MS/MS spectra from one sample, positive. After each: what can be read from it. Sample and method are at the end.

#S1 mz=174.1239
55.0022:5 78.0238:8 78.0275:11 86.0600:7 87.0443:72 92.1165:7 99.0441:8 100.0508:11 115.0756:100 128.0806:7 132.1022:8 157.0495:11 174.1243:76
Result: Likely formula C7H15N3O2 ([M+H]+, ion C7H16N3O2+). (p = 0.97). tR 38 s.
Peaks:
  86.0600 C4H8NO+ loss of C3H8N2O
  87.0443 C4H7O2+ loss of C3H9N3
  99.0441 C5H7O2+ loss of C2H9N3
  100.0508 C3H6N3O+ loss of C4H10O
  115.0756 C6H11O2+ loss of CH5N3
  132.1022 C6H14NO2+ loss of CH2N2
  174.1243 C7H16N3O2+ precursor
Candidates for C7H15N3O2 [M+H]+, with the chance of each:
  ethyl 4-(diaminomethylideneamino)butanoate, CCOC(=O)CCCNC(=N)N (in silico) 0.17
  not listed 0.83

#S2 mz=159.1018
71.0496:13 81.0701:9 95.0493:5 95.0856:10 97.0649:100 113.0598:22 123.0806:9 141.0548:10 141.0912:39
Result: Likely formula C8H14O3 ([M+H]+, ion C8H15O3+). (p = 0.87). tR 39 s.
Peaks:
  71.0496 C4H7O+ loss of C4H8O2
  81.0701 C6H9+ loss of C2H6O3
  95.0493 C6H7O+ loss of C2H8O2
  95.0856 C7H11+ loss of CH2O2 + H2O
  97.0649 C6H9O+ loss of C2H6O2
  113.0598 C6H9O2+ loss of C2H6O
  141.0912 C8H13O2+ loss of H2O
Candidates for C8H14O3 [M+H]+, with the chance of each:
  7-keto-n-caprylic acid, CC(=O)CCCCCC(=O)O 0.10
  3-(oxan-3-yl)propanoic acid, O=C(O)CCC1CCCOC1 0.06
  2-(2,5-dimethyloxolan-3-yl)acetic acid, CC1CC(CC(=O)O)C(C)O1 0.04
  not listed 0.80

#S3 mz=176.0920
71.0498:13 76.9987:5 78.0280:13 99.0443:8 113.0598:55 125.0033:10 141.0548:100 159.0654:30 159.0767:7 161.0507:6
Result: Likely formula C7H10O4 ([M+NH4]+, ion C7H14NO4+). (p = 0.93). tR 41 s.
Peaks:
  71.0498 C4H7O+
  99.0443 C5H7O2+ loss of C2H7NO2
  113.0598 C6H9O2+ loss of CH5NO2
  141.0548 C7H9O3+ loss of H2O + NH3
  159.0654 C7H11O4+ loss of NH3

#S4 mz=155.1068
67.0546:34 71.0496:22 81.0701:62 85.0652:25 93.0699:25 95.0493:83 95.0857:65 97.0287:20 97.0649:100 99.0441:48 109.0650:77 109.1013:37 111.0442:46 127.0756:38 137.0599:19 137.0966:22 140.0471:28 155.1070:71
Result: Likely formula C9H14O2 ([M+H]+, ion C9H15O2+). (p = 0.82). tR 42 s.
Peaks:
  67.0546 C5H7+ loss of C4H8O2
  71.0496 C4H7O+ loss of C5H8O
  81.0701 C6H9+ loss of C3H6O2
  85.0652 C5H9O+ loss of C4H6O
  93.0699 C7H9+ loss of C2H6O2
  95.0493 C6H7O+ loss of C3H8O
  95.0857 C7H11+ loss of C2H4O2
  97.0287 C5H5O2+ loss of C4H10
  97.0649 C6H9O+ loss of C3H6O
  99.0441 C5H7O2+ loss of C4H8
  109.0650 C7H9O+ loss of C2H6O
  109.1013 C8H13+ loss of CH2O2
  111.0442 C6H7O2+ loss of C3H8
  127.0756 C7H11O2+ loss of C2H4
  137.0966 C9H13O+ loss of H2O
  155.1070 C9H15O2+ precursor

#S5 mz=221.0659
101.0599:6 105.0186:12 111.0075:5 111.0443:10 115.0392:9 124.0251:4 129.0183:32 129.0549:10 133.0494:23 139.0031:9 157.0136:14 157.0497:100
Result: Likely formula C8H12O7 ([M+H]+, ion C8H13O7+). Class: Carboxylic acids and derivatives. (p = 1.00). tR 45 s.
Peaks:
  101.0599 C5H9O2+
  105.0186 C3H5O4+
  111.0075 C5H3O3+
  111.0443 C6H7O2+
  115.0392 C5H7O3+
  129.0183 C5H5O4+ loss of C3H8O3
  129.0549 C6H9O3+ loss of C2H4O4
  133.0494 C5H9O4+ loss of C3H4O3
  157.0136 C6H5O5+ loss of C2H8O2
  157.0497 C7H9O4+ loss of CH2O2 + H2O
Candidates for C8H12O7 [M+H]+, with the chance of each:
  2-(2-ethoxy-2-oxoethyl)-2-hydroxybutanedioic acid, CCOC(=O)CC(O)(CC(=O)O)C(=O)O 0.07
  2-ethoxypropane-1,2,3-tricarboxylic acid, CCOC(CC(=O)O)(CC(=O)O)C(=O)O 0.03
  3-ethoxycarbonyl-3-hydroxypentanedioic acid, CCOC(=O)C(O)(CC(=O)O)CC(=O)O 0.03
  not listed 0.87

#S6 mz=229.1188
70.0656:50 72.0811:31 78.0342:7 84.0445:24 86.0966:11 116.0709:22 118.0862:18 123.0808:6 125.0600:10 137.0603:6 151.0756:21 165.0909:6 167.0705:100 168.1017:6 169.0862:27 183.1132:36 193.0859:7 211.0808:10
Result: Likely formula C10H16N2O4 ([M+H]+, ion C10H17N2O4+). (p = 0.93). tR 46 s.
Peaks:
  70.0656 C4H8N+
  72.0811 C4H10N+
  78.0342 C5H4N+
  84.0445 C4H6NO+
  86.0966 C5H12N+
  116.0709 C5H10NO2+
  118.0862 C5H12NO2+
  125.0600 C7H9O2+
  137.0603 C8H9O2+ loss of C2H8N2O2
  151.0756 C9H11O2+ loss of CH6N2O2
  167.0705 C9H11O3+ loss of CH6N2O
  168.1017 C9H14NO2+ loss of CH3NO2
  169.0862 C9H13O3+ loss of CH4N2O
  183.1132 C9H15N2O2+ loss of CH2O2
Candidates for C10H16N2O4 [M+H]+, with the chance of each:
  Pyroglutamylvaline, CC(C)C(NC(=O)C1CCC(=O)N1)C(=O)O 0.30
  3-(3,6-dioxo-5-propan-2-ylpiperazin-2-yl)propanoic acid, CC(C)C1NC(=O)C(CCC(=O)O)NC1=O 0.05
  not listed 0.65

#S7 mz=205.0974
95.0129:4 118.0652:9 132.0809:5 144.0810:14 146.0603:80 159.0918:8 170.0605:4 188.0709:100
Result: [M+H]+, C11H12N2O2, NC(Cc1c[nH]c2ccccc12)C(=O)O, Tryptophan [level 2] Ambiguous: O=C(O)CNCc1c[nH]c2ccccc12 fits too. Compound class: Organoheterocyclic compounds > Indoles and derivatives. tR 48 s.
Peaks:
  118.0652 C8H8N+ loss of C3H5NO2
  132.0809 C9H10N+ loss of C2H3NO2
  144.0810 C10H10N+ loss of CH3NO2
  146.0603 C9H8NO+ loss of C2H5NO
  159.0918 C10H11N2+ loss of CH2O2
  170.0605 C11H8NO+ loss of H2O + NH3
  188.0709 C11H10NO2+ loss of NH3

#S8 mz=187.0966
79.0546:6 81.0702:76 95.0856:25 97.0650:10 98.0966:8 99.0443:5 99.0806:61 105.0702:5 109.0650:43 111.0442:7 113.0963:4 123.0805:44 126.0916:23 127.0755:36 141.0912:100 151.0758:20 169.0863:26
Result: Likely formula C9H14O4 ([M+H]+, ion C9H15O4+). (p = 0.96). tR 48 s.
Peaks:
  79.0546 C6H7+
  81.0702 C6H9+
  95.0856 C7H11+ loss of C2H4O4
  97.0650 C6H9O+ loss of C3H6O3
  99.0443 C5H7O2+ loss of C4H8O2
  99.0806 C6H11O+ loss of C3H4O3
  105.0702 C8H9+ loss of CH6O4
  109.0650 C7H9O+ loss of C2H6O3
  111.0442 C6H7O2+ loss of C3H8O2
  113.0963 C7H13O+ loss of C2H2O3
  127.0755 C7H11O2+ loss of C2H4O2
  141.0912 C8H13O2+ loss of CH2O2
  151.0758 C9H11O2+ loss of 2 H2O
  169.0863 C9H13O3+ loss of H2O

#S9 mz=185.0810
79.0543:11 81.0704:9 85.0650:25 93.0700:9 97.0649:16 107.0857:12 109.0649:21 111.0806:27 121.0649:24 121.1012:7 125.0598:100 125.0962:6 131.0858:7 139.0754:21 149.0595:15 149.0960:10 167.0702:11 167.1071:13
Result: Likely formula C9H12O4 ([M+H]+, ion C9H13O4+). (p = 0.86). tR 56 s.
Peaks:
  79.0543 C6H7+
  81.0704 C6H9+
  85.0650 C5H9O+
  93.0700 C7H9+ loss of C2H4O4
  97.0649 C6H9O+ loss of C3H4O3
  107.0857 C8H11+ loss of CH2O4
  109.0649 C7H9O+ loss of C2H4O3
  111.0806 C7H11O+ loss of C2H2O3
  121.0649 C8H9O+ loss of CH2O2 + H2O
  125.0598 C7H9O2+ loss of C2H4O2
  139.0754 C8H11O2+ loss of CH2O2
  149.0595 C9H9O2+ loss of 2 H2O
  167.0702 C9H11O3+ loss of H2O

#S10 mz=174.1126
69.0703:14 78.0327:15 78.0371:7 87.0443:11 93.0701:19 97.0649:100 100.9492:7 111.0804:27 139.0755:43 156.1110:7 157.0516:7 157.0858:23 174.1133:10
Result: Likely formula C8H12O3 ([M+NH4]+, ion C8H16NO3+). (p = 0.93). tR 58 s.
Peaks:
  69.0703 C5H9+
  87.0443 C4H7O2+ loss of C4H9NO
  93.0701 C7H9+ loss of CH7NO3
  97.0649 C6H9O+ loss of C2H7NO2
  111.0804 C7H11O+ loss of CH5NO2
  139.0755 C8H11O2+ loss of H2O + NH3
  157.0858 C8H13O3+ loss of NH3
  174.1133 C8H16NO3+ precursor

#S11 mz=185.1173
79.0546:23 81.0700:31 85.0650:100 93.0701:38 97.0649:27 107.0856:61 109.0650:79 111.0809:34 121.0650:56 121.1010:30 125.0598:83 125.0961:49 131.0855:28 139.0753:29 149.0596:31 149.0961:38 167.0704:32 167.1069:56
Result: Likely formula C10H16O3 ([M+H]+, ion C10H17O3+). (p = 0.87). tR 61 s.
Peaks:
  79.0546 C6H7+
  81.0700 C6H9+
  85.0650 C5H9O+
  93.0701 C7H9+ loss of C3H8O3
  97.0649 C6H9O+ loss of C4H8O2
  107.0856 C8H11+ loss of C2H6O3
  109.0650 C7H9O+ loss of C3H8O2
  111.0809 C7H11O+ loss of C3H6O2
  121.0650 C8H9O+ loss of C2H8O2
  121.1010 C9H13+ loss of CH2O2 + H2O
  125.0598 C7H9O2+ loss of C3H8O
  125.0961 C8H13O+ loss of C2H4O2
  131.0855 C10H11+ loss of 3 H2O
  139.0753 C8H11O2+ loss of C2H6O
  149.0961 C10H13O+ loss of 2 H2O
  167.1069 C10H15O2+ loss of H2O
Candidates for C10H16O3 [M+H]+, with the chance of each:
  3-isopropenyl-6-oxoheptanoic acid, C=C(C)C(CCC(C)=O)CC(=O)O 0.14
  not listed 0.86

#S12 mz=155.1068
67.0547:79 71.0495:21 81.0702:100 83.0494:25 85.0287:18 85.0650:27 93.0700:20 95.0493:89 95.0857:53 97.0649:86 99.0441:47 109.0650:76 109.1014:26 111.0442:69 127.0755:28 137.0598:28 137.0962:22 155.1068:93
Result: Ion formula C9H15O2+; adduct and structure open. (p = 1.00). tR 67 s.
Peaks:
  67.0547 C5H7+ loss of C4H8O2
  71.0495 C4H7O+ loss of C5H8O
  81.0702 C6H9+ loss of C3H6O2
  83.0494 C5H7O+ loss of C4H8O
  85.0287 C4H5O2+ loss of C5H10
  85.0650 C5H9O+ loss of C4H6O
  93.0700 C7H9+ loss of C2H6O2
  95.0493 C6H7O+ loss of C3H8O
  95.0857 C7H11+ loss of C2H4O2
  97.0649 C6H9O+ loss of C3H6O
  99.0441 C5H7O2+ loss of C4H8
  109.0650 C7H9O+ loss of C2H6O
  109.1014 C8H13+ loss of CH2O2
  111.0442 C6H7O2+ loss of C3H8
  127.0755 C7H11O2+ loss of C2H4
  137.0962 C9H13O+ loss of H2O
  155.1068 C9H15O2+ precursor

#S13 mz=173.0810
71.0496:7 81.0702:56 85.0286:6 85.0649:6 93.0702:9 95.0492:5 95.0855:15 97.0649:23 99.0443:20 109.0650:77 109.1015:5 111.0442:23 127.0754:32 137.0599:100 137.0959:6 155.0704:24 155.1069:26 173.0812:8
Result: Ion formula C8H13O4+; adduct and structure open. (p = 1.00). tR 68 s.
Peaks:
  71.0496 C4H7O+
  81.0702 C6H9+ loss of C2H4O4
  85.0286 C4H5O2+ loss of C4H8O2
  85.0649 C5H9O+ loss of C3H4O3
  93.0702 C7H9+ loss of CH4O4
  95.0492 C6H7O+ loss of C2H6O3
  95.0855 C7H11+ loss of CH2O4
  97.0649 C6H9O+ loss of C2H4O3
  99.0443 C5H7O2+ loss of C3H6O2
  109.0650 C7H9O+ loss of CH2O2 + H2O
  111.0442 C6H7O2+ loss of C2H6O2
  127.0754 C7H11O2+ loss of CH2O2
  137.0599 C8H9O2+ loss of 2 H2O
  155.0704 C8H11O3+ loss of H2O
  173.0812 C8H13O4+ precursor

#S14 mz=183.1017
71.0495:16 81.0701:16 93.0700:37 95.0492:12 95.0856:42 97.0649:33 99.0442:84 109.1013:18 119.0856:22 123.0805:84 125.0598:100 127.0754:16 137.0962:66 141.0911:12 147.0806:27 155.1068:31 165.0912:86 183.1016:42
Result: Ion formula C10H15O3+; adduct and structure open. (p = 1.00). tR 71 s.
Peaks:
  71.0495 C4H7O+
  81.0701 C6H9+
  93.0700 C7H9+ loss of C3H6O3
  95.0492 C6H7O+ loss of C4H8O2
  95.0856 C7H11+ loss of C3H4O3
  97.0649 C6H9O+ loss of C4H6O2
  99.0442 C5H7O2+ loss of C5H8O
  109.1013 C8H13+ loss of C2H2O3
  119.0856 C9H11+ loss of CH2O2 + H2O
  125.0598 C7H9O2+ loss of C3H6O
  127.0754 C7H11O2+ loss of C3H4O
  137.0962 C9H13O+ loss of CH2O2
  141.0911 C8H13O2+ loss of C2H2O
  147.0806 C10H11O+ loss of 2 H2O
  155.1068 C9H15O2+ loss of CO
  165.0912 C10H13O2+ loss of H2O
  183.1016 C10H15O3+ precursor

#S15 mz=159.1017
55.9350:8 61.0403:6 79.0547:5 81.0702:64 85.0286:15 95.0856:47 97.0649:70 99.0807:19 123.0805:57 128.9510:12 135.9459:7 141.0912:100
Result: Likely formula C8H14O3 ([M+H]+, ion C8H15O3+). (p = 0.93). tR 71 s.
Peaks:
  79.0547 C6H7+ loss of C2H8O3
  81.0702 C6H9+ loss of C2H6O3
  85.0286 C4H5O2+ loss of C4H10O
  95.0856 C7H11+ loss of CH2O2 + H2O
  97.0649 C6H9O+ loss of C2H6O2
  99.0807 C6H11O+ loss of C2H4O2
  141.0912 C8H13O2+ loss of H2O

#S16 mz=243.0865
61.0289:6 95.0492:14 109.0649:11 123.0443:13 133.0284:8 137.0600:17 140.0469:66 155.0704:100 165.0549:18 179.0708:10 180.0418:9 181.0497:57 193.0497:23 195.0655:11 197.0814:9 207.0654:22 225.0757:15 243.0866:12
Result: Likely formula C11H14O6 ([M+H]+, ion C11H15O6+). (p = 0.99). tR 73 s.
Peaks:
  61.0289 C2H5O2+
  95.0492 C6H7O+
  109.0649 C7H9O+
  123.0443 C7H7O2+
  133.0284 C8H5O2+
  137.0600 C8H9O2+
  140.0469 C7H8O3+•
  155.0704 C8H11O3+ loss of C3H4O3
  165.0549 C9H9O3+ loss of C2H6O3
  179.0708 C10H11O3+ loss of CH2O2 + H2O
  181.0497 C9H9O4+ loss of C2H6O2
  193.0497 C10H9O4+ loss of CH6O2
  195.0655 C10H11O4+ loss of CH4O2
  197.0814 C10H13O4+ loss of CH2O2
  207.0654 C11H11O4+ loss of 2 H2O
  225.0757 C11H13O5+ loss of H2O
  243.0866 C11H15O6+ precursor
Candidates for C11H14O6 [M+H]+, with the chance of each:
  2,3-dihydroxy-1-(4-hydroxy-3,5-dimethoxyphenyl)propan-1-one, COc1cc(C(=O)C(O)CO)cc(OC)c1O 0.48
  methyl 2-hydroxy-2-(4-hydroxy-3,5-dimethoxyphenyl)acetate, COC(=O)C(O)c1cc(OC)c(O)c(OC)c1 0.04
  not listed 0.48

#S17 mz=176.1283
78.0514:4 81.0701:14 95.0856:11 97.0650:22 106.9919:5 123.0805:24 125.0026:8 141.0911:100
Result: Likely formula C8H14O3 ([M+NH4]+, ion C8H18NO3+). (p = 0.92). tR 73 s.
Peaks:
  81.0701 C6H9+ loss of C2H9NO3
  95.0856 C7H11+ loss of CH7NO3
  97.0650 C6H9O+ loss of C2H9NO2
  141.0911 C8H13O2+ loss of H2O + NH3

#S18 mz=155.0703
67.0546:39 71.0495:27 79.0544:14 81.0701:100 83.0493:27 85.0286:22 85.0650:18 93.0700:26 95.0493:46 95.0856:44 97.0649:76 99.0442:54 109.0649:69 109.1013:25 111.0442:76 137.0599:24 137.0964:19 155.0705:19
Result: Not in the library, but it fragments like 2-(hydroxymethyl)benzoic acid (O=C(O)c1ccccc1CO) offset by +2.0157 = +H2. That gives C8H10O3 ([M+H]+). Probably two more hydrogens (a reduced form); the site is not known. The formula is firmer than the structure. tR 78 s.
Peaks:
  67.0546 C5H7+ loss of C3H4O3
  71.0495 C4H7O+ loss of C4H4O2
  79.0544 C6H7+ loss of C2H4O3
  81.0701 C6H9+ loss of C2H2O3
  83.0493 C5H7O+ loss of C3H4O2
  85.0286 C4H5O2+ loss of C4H6O
  85.0650 C5H9O+ loss of C3H2O2
  93.0700 C7H9+ loss of CH2O3
  95.0493 C6H7O+ loss of C2H4O2
  97.0649 C6H9O+ loss of C2H2O2
  99.0442 C5H7O2+ loss of C3H4O
  109.0649 C7H9O+ loss of CH2O2
  111.0442 C6H7O2+ loss of C2H4O
  137.0599 C8H9O2+ loss of H2O
  155.0705 C8H11O3+ precursor

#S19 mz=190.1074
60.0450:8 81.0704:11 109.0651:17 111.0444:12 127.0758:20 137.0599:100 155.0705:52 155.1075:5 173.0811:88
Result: Ion formula C8H16NO4+; adduct and structure open. (p = 1.00). tR 78 s.
Peaks:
  81.0704 C6H9+
  109.0651 C7H9O+ loss of CH7NO3
  111.0444 C6H7O2+ loss of C2H9NO2
  127.0758 C7H11O2+ loss of CH5NO2
  137.0599 C8H9O2+ loss of 2 H2O + NH3
  155.0705 C8H11O3+ loss of H2O + NH3
  173.0811 C8H13O4+ loss of NH3

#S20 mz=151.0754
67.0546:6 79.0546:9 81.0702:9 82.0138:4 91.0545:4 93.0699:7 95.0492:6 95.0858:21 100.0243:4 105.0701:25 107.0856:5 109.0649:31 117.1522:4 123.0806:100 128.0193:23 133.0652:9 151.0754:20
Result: Ion formula C9H11O2+; adduct and structure open. (p = 1.00). tR 82 s.
Peaks:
  67.0546 C5H7+ loss of C4H4O2
  79.0546 C6H7+ loss of C3H4O2
  81.0702 C6H9+ loss of C3H2O2
  91.0545 C7H7+ loss of C2H4O2
  93.0699 C7H9+ loss of C2H2O2
  95.0492 C6H7O+ loss of C3H4O
  95.0858 C7H11+ loss of C2O2
  105.0701 C8H9+ loss of CH2O2
  107.0856 C8H11+ loss of CO2
  109.0649 C7H9O+ loss of C2H2O
  133.0652 C9H9O+ loss of H2O
  151.0754 C9H11O2+ precursor
Candidates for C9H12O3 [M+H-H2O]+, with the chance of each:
  4-(cyclopenten-1-yl)-4-oxobutanoic acid, O=C(O)CCC(=O)C1=CCCC1 0.12
  3-(4-oxocyclohex-2-en-1-yl)propanoic acid, O=C(O)CCC1C=CC(=O)CC1 0.08
  not listed 0.80

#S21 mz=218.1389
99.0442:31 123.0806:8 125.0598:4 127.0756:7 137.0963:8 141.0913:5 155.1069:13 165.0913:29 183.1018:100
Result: Likely formula C10H16O4 ([M+NH4]+, ion C10H20NO4+). (p = 0.99). tR 88 s.
Peaks:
  99.0442 C5H7O2+
  125.0598 C7H9O2+ loss of C3H11NO2
  127.0756 C7H11O2+ loss of C3H9NO2
  137.0963 C9H13O+ loss of CH7NO3
  141.0913 C8H13O2+ loss of C2H7NO2
  155.1069 C9H15O2+ loss of CH5NO2
  165.0913 C10H13O2+ loss of 2 H2O + NH3
  183.1018 C10H15O3+ loss of H2O + NH3
Candidates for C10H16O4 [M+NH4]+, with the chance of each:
  6,9-dioxo-decanoic acid, CC(=O)CCC(=O)CCCCC(=O)O 0.22
  not listed 0.78

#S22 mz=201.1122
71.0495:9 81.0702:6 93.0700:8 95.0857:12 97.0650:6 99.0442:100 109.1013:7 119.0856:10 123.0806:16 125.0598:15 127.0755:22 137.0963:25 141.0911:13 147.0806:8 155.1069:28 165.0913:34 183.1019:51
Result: Likely formula C10H16O4 ([M+H]+, ion C10H17O4+). (p = 0.92). tR 89 s.
Peaks:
  71.0495 C4H7O+
  81.0702 C6H9+
  93.0700 C7H9+
  95.0857 C7H11+
  97.0650 C6H9O+
  99.0442 C5H7O2+
  109.1013 C8H13+ loss of C2H4O4
  119.0856 C9H11+ loss of CH6O4
  125.0598 C7H9O2+ loss of C3H8O2
  127.0755 C7H11O2+ loss of C3H6O2
  137.0963 C9H13O+ loss of CH2O2 + H2O
  141.0911 C8H13O2+ loss of C2H4O2
  147.0806 C10H11O+ loss of 3 H2O
  155.1069 C9H15O2+ loss of CH2O2
  165.0913 C10H13O2+ loss of 2 H2O
  183.1019 C10H15O3+ loss of H2O
Candidates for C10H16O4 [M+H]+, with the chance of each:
  6,9-dioxo-decanoic acid, CC(=O)CCC(=O)CCCCC(=O)O 0.31
  not listed 0.69

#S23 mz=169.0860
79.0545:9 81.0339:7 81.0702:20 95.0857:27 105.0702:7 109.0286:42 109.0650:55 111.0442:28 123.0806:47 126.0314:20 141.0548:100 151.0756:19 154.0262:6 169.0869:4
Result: Ion formula C9H13O3+; adduct and structure open. (p = 1.00). tR 92 s.
Peaks:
  79.0545 C6H7+ loss of C3H6O3
  81.0339 C5H5O+ loss of C4H8O2
  81.0702 C6H9+ loss of C3H4O3
  95.0857 C7H11+ loss of C2H2O3
  105.0702 C8H9+ loss of CH2O2 + H2O
  109.0286 C6H5O2+ loss of C3H8O
  109.0650 C7H9O+ loss of C2H4O2
  111.0442 C6H7O2+ loss of C3H6O
  126.0314 C6H6O3+•
  141.0548 C7H9O3+ loss of C2H4
  151.0756 C9H11O2+ loss of H2O
  169.0869 C9H13O3+ precursor

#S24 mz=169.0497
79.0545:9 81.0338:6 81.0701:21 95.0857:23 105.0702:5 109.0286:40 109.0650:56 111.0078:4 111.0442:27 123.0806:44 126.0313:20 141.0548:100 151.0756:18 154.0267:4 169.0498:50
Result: Likely formula C8H8O4 ([M+H]+, ion C8H9O4+). (p = 0.97). tR 92 s.
Peaks:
  79.0545 C6H7+ loss of C2H2O4
  81.0338 C5H5O+ loss of C3H4O3
  81.0701 C6H9+ loss of C2O4
  109.0286 C6H5O2+ loss of C2H4O2
  111.0078 C5H3O3+ loss of C3H6O
  111.0442 C6H7O2+ loss of C2H2O2
  126.0313 C6H6O3+•
  141.0548 C7H9O3+ loss of CO
  169.0498 C8H9O4+ precursor
Candidates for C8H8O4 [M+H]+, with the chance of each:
  2,6-Dimethoxyquinone, COC1=CC(=O)C=C(OC)C1=O 0.18
  2,5-Dimethoxy-1,4-benzoquinone, COC1=CC(=O)C(OC)=CC1=O 0.14
  4,5-dimethoxycyclohexa-3,5-diene-1,2-dione, COC1=CC(=O)C(=O)C=C1OC 0.05
  3,5-dimethoxycyclohexa-3,5-diene-1,2-dione, COC1=CC(=O)C(=O)C(OC)=C1 0.04
  not listed 0.59

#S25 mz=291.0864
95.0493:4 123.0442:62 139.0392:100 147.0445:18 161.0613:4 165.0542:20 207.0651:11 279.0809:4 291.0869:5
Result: [M+H]+ of epicatechin (C15H14O6); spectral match. Oc1cc(O)c2c(c1)OC(c1ccc(O)c(O)c1)C(O)C2 Alternative with the same formula: 3`,4,4`,5,7-Pentahydroxyflavan (Oc1cc(O)c2c(c1)OC(c1ccc(O)c(O)c1)CC2O). Compound class: Phenylpropanoids and polyketides / Flavonoids. tR 95 s.
Peaks:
  95.0493 C6H7O+
  123.0442 C7H7O2+
  139.0392 C7H7O3+
  147.0445 C9H7O2+
  165.0542 C9H9O3+
  207.0651 C11H11O4+ loss of C4H4O2
  291.0869 C15H15O6+ precursor

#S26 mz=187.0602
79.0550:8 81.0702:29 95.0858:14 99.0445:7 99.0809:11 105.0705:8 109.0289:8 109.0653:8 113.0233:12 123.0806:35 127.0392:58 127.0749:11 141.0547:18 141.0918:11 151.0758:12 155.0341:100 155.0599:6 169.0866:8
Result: Likely formula C8H10O5 ([M+H]+, ion C8H11O5+). (p = 0.83). tR 95 s.
Peaks:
  79.0550 C6H7+
  81.0702 C6H9+
  99.0445 C5H7O2+ loss of C3H4O3
  99.0809 C6H11O+ loss of C2O4
  109.0289 C6H5O2+ loss of C2H6O3
  109.0653 C7H9O+ loss of CH2O4
  113.0233 C5H5O3+ loss of C3H6O2
  127.0392 C6H7O3+ loss of C2H4O2
  141.0547 C7H9O3+ loss of CH2O2
  155.0341 C7H7O4+ loss of CH4O
Candidates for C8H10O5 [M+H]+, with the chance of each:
  methyl 2-(3-methoxy-5-oxo-2H-furan-2-yl)acetate, COC(=O)CC1OC(=O)C=C1OC 0.18
  not listed 0.82

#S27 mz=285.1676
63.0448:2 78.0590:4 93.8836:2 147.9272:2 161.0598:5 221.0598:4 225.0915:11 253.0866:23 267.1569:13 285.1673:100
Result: No confident match or formula. tR 96 s.

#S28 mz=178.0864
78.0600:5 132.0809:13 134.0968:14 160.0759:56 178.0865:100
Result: Likely formula C10H11NO2 ([M+H]+, ion C10H12NO2+). (p = 0.92). tR 98 s.
Peaks:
  132.0809 C9H10N+ loss of CH2O2
  134.0968 C9H12N+ loss of CO2
  160.0759 C10H10NO+ loss of H2O
  178.0865 C10H12NO2+ precursor
Candidates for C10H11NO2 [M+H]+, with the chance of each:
  CC1CCc2c(C(=O)O)cncc21 0.07
  CC(=Cc1cc(C)ccn1)C(=O)O (in silico) 0.03
  O=C(O)c1cc2c([nH]1)C1CCC2C1 0.03
  not listed 0.87

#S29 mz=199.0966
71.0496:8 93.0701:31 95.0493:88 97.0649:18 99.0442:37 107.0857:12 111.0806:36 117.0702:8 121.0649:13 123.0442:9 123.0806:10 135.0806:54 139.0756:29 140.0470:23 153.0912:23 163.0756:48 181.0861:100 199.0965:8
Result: Likely formula C10H14O4 ([M+H]+, ion C10H15O4+). (p = 0.86). tR 110 s.
Peaks:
  71.0496 C4H7O+
  93.0701 C7H9+
  95.0493 C6H7O+
  97.0649 C6H9O+
  99.0442 C5H7O2+
  107.0857 C8H11+ loss of C2H4O4
  111.0806 C7H11O+ loss of C3H4O3
  117.0702 C9H9+ loss of CH6O4
  121.0649 C8H9O+ loss of C2H6O3
  123.0442 C7H7O2+ loss of C3H8O2
  135.0806 C9H11O+ loss of CH2O2 + H2O
  139.0756 C8H11O2+ loss of C2H4O2
  140.0470 C7H8O3+•
  153.0912 C9H13O2+ loss of CH2O2
  163.0756 C10H11O2+ loss of 2 H2O
  181.0861 C10H13O3+ loss of H2O
  199.0965 C10H15O4+ precursor

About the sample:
Source: Homo sapiens
Instrument: Q Exactive
Material: skin swab
Study: Pharm vs Control Skin study
Keywords: Skin, Metabolomics, Drugs
